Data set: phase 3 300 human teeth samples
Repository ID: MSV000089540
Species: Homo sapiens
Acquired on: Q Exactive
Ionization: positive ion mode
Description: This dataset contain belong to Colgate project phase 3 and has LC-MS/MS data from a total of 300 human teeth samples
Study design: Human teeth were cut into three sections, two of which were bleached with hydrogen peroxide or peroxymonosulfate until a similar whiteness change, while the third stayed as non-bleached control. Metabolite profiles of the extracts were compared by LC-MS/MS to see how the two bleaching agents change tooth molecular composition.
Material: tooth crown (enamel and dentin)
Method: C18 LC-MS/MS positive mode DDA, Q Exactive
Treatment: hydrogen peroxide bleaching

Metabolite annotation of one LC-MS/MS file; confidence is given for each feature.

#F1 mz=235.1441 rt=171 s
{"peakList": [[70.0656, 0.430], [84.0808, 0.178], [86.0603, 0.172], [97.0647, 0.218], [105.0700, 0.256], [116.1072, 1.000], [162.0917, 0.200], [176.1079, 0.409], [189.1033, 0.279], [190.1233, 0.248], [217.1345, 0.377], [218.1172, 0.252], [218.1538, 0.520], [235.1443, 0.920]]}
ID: Composition C13H19N2O2+; not identified further.
Peak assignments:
- 235.1443 = C13H19N2O2+ (precursor)
- 218.1172 = C13H16NO2+
- 217.1345 = C13H17N2O+
- 190.1233 = C12H16NO+
- 189.1033 = C11H13N2O+
- 176.1079 = C11H14NO+
- 162.0917 = C10H12NO+
- 116.1072 = C6H14NO+
- 105.0700 = C8H9+
- 97.0647 = C6H9O+
- 86.0603 = C4H8NO+
- 84.0808 = C5H10N+
- 70.0656 = C4H8N+

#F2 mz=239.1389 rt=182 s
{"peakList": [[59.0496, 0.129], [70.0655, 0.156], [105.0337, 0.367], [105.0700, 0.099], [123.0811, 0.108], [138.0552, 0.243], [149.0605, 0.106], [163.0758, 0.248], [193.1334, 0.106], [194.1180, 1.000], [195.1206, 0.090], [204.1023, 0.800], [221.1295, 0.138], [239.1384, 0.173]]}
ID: Composition C12H19N2O3+; not identified further.
Peak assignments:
- 239.1384 = C12H19N2O3+ (precursor)
- 221.1295 = C12H17N2O2+
- 204.1023 = C12H14NO2+
- 194.1180 = C11H16NO2+
- 193.1334 = C11H17N2O+
- 163.0758 = C10H11O2+
- 149.0605 = C9H9O2+
- 138.0552 = C7H8NO2+
- 123.0811 = C8H11O+
- 105.0700 = C8H9+
- 105.0337 = C7H5O+
- 70.0655 = C4H8N+
- 59.0496 = C3H7O+

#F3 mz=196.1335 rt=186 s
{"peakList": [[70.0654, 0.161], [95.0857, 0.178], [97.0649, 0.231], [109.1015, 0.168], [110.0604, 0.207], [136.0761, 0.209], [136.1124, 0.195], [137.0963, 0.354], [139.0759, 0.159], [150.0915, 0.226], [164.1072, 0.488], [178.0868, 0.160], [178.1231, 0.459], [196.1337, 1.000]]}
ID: Composition C11H18NO2+; not identified further.
Peak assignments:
- 196.1337 = C11H18NO2+ (precursor)
- 178.1231 = C11H16NO+
- 164.1072 = C10H14NO+
- 150.0915 = C9H12NO+
- 139.0759 = C8H11O2+
- 137.0963 = C9H13O+
- 136.1124 = C9H14N+
- 136.0761 = C8H10NO+
- 110.0604 = C6H8NO+
- 109.1015 = C8H13+
- 97.0649 = C6H9O+
- 95.0857 = C7H11+
- 70.0654 = C4H8N+

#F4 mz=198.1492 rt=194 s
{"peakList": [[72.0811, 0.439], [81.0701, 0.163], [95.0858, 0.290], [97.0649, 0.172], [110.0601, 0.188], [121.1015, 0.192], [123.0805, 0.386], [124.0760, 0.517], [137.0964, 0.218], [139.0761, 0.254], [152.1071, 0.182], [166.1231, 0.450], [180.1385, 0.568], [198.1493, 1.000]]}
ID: Ion formula probably C11H20NO2+.
Peak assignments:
- 198.1493 = C11H20NO2+ (precursor)
- 180.1385 = C11H18NO+
- 166.1231 = C10H16NO+
- 152.1071 = C9H14NO+
- 139.0761 = C8H11O2+
- 137.0964 = C9H13O+
- 124.0760 = C7H10NO+
- 123.0805 = C8H11O+
- 121.1015 = C9H13+
- 110.0601 = C6H8NO+
- 97.0649 = C6H9O+
- 95.0858 = C7H11+
- 81.0701 = C6H9+
- 72.0811 = C4H10N+

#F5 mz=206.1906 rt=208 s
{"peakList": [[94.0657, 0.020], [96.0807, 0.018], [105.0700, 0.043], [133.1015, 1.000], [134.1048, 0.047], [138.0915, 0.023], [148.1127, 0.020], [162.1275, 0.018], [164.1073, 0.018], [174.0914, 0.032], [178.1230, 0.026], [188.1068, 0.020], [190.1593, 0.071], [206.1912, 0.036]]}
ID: Composition C14H24N+; not identified further.
Peak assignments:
- 206.1912 = C14H24N+ (precursor)
- 190.1593 = C13H20N+
- 133.1015 = C10H13+
- 105.0700 = C8H9+

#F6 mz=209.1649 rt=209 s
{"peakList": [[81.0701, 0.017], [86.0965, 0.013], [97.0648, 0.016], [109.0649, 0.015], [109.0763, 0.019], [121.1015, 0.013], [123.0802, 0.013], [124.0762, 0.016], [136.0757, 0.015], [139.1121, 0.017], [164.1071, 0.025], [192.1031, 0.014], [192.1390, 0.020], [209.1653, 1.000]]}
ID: Ion formula probably C12H21N2O+.
Peak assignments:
- 209.1653 = C12H21N2O+ (precursor)
- 192.1390 = C12H18NO+
- 164.1071 = C10H14NO+
- 139.1121 = C9H15O+
- 136.0757 = C8H10NO+
- 124.0762 = C7H10NO+
- 123.0802 = C8H11O+
- 121.1015 = C9H13+
- 109.0763 = C6H9N2+
- 109.0649 = C7H9O+
- 97.0648 = C6H9O+
- 86.0965 = C5H12N+
- 81.0701 = C6H9+
Ranked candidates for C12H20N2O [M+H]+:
- Ammodendrine, CC(=O)N1C=C(C2CCCCN2)CCC1, p=0.11
- not listed, p=0.89

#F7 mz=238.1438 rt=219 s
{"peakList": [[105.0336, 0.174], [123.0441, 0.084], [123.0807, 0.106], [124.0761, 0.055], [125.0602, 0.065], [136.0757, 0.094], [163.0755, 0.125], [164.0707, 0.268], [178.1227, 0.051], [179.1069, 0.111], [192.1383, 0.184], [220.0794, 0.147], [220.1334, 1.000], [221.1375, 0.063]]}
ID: Likely formula C13H19NO3 ([M+H]+, ion C13H20NO3+).
Peak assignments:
- 220.1334 = C13H18NO2+
- 192.1383 = C12H18NO+
- 179.1069 = C11H15O2+
- 178.1227 = C11H16NO+
- 164.0707 = C9H10NO2+
- 163.0755 = C10H11O2+
- 136.0757 = C8H10NO+
- 125.0602 = C7H9O2+
- 124.0761 = C7H10NO+
- 123.0807 = C8H11O+
- 123.0441 = C7H7O2+
- 105.0336 = C7H5O+

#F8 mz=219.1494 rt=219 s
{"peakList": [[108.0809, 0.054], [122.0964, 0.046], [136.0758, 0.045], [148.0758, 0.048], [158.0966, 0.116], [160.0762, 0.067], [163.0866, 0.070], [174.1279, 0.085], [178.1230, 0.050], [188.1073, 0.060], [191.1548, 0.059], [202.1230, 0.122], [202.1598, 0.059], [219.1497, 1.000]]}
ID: Ion formula probably C13H19N2O+.
Peak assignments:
- 219.1497 = C13H19N2O+ (precursor)
- 202.1230 = C13H16NO+
- 191.1548 = C12H19N2+
- 188.1073 = C12H14NO+
- 178.1230 = C11H16NO+
- 174.1279 = C12H16N+
- 163.0866 = C9H11N2O+
- 160.0762 = C10H10NO+
- 158.0966 = C11H12N+
- 148.0758 = C9H10NO+
- 136.0758 = C8H10NO+
- 122.0964 = C8H12N+
- 108.0809 = C7H10N+

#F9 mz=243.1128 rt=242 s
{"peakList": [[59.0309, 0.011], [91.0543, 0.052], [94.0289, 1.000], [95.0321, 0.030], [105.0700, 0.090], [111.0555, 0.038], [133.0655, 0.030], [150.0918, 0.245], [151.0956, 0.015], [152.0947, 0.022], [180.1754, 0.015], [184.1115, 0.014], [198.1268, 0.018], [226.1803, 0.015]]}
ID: Composition C14H15N2O2+; not identified further.
Peak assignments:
- 150.0918 = C9H12NO+
- 105.0700 = C8H9+
- 94.0289 = C5H4NO+
- 91.0543 = C7H7+

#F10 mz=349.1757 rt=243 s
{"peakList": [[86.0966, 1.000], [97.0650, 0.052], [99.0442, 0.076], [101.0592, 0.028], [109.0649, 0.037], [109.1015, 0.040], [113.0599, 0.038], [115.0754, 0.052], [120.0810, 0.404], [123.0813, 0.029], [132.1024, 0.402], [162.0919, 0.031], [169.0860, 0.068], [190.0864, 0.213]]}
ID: Likely formula C18H24N2O5 ([M+H]+, ion C18H25N2O5+). Likely class: Carboxylic acids and derivatives.
Peak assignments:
- 190.0864 = C11H12NO2+
- 169.0860 = C9H13O3+
- 132.1024 = C6H14NO2+
- 120.0810 = C8H10N+
- 115.0754 = C6H11O2+
- 99.0442 = C5H7O2+
- 97.0650 = C6H9O+
- 86.0966 = C5H12N+

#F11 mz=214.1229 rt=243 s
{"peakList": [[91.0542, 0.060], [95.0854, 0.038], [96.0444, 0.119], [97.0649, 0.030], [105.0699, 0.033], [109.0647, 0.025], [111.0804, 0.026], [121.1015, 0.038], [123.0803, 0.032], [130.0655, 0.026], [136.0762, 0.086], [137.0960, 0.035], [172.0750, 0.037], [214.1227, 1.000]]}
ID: Composition C14H16NO+; not identified further.
Peak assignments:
- 214.1227 = C14H16NO+ (precursor)
- 137.0960 = C9H13O+
- 136.0762 = C8H10NO+
- 130.0655 = C9H8N+
- 123.0803 = C8H11O+
- 121.1015 = C9H13+
- 111.0804 = C7H11O+
- 109.0647 = C7H9O+
- 105.0699 = C8H9+
- 97.0649 = C6H9O+
- 96.0444 = C5H6NO+
- 95.0854 = C7H11+
- 91.0542 = C7H7+

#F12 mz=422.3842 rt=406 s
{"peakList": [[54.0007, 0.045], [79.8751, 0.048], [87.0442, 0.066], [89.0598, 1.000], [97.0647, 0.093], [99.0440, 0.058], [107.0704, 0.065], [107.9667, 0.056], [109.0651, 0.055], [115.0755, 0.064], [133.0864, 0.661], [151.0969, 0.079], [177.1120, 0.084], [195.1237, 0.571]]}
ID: Likely formula C23H48O5 ([M+NH4]+, ion C23H52NO5+).
Peak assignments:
- 195.1237 = C8H19O5+
- 151.0969 = C6H15O4+
- 115.0755 = C6H11O2+
- 109.0651 = C7H9O+
- 107.0704 = C4H11O3+
- 99.0440 = C5H7O2+
- 97.0647 = C6H9O+
- 87.0442 = C4H7O2+
Ranked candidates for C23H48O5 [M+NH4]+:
- 2-[2-[2-(2-pentadecoxyethoxy)ethoxy]ethoxy]ethanol, CCCCCCCCCCCCCCCOCCOCCOCCOCCO, p=0.48
- not listed, p=0.52

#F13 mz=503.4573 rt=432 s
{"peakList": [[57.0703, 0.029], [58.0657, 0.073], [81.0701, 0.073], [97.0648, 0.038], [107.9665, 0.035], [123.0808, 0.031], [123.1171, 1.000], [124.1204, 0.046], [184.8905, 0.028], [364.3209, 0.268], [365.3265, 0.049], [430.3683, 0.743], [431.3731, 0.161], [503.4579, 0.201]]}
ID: C32H59N2O2+ fits the precursor and fragments; [M+H]+ of C32H58N2O2. Structure not assigned.
Peak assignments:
- 503.4579 = C32H59N2O2+ (precursor)
- 430.3683 = C28H48NO2+
- 364.3209 = C23H42NO2+
- 123.1171 = C9H15+
- 81.0701 = C6H9+
- 58.0657 = C3H8N+
